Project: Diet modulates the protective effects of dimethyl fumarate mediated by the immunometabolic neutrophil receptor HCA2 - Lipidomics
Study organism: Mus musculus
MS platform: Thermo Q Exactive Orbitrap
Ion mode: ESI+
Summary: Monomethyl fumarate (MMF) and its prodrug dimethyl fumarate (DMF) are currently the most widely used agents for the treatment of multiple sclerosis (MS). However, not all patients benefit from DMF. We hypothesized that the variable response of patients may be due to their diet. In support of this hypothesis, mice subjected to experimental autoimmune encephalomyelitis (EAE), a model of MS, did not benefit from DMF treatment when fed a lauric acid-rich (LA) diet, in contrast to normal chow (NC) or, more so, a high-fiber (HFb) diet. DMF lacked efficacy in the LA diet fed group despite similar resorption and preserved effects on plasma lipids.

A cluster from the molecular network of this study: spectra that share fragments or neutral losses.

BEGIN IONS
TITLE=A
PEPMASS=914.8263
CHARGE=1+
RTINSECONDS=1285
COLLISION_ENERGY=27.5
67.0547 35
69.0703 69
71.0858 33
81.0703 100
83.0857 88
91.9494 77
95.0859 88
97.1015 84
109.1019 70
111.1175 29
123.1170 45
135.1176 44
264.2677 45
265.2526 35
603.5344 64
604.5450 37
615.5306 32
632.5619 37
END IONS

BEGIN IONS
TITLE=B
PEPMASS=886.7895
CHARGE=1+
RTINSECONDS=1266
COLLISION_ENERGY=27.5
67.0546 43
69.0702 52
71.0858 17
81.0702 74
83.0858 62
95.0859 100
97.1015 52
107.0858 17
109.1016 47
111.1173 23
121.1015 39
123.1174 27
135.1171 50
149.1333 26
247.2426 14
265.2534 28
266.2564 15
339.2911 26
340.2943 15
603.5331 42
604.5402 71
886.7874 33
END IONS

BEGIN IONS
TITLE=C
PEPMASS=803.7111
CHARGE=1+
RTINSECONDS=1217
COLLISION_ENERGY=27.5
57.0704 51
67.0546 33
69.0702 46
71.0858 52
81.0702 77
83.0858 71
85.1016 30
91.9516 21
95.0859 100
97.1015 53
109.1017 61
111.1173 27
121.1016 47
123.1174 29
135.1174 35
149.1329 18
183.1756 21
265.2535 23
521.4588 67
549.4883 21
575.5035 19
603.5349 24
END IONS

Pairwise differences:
B - C: 83.0784 (+C5H9N)
A - B: 28.0368 (+C2H4)

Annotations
C: Likely formula C51H94O6 ([M+H]+, ion C51H95O6+). Likely class: Glycerolipids. (p = 0.94)
B: [M+NH4]+ of TG 53:4, C56H100O6 (rule-based lipid annotation). Sum composition; the individual chains are not resolved.
A: Composition C58H108NO6+; not identified further. (p = 0.99)
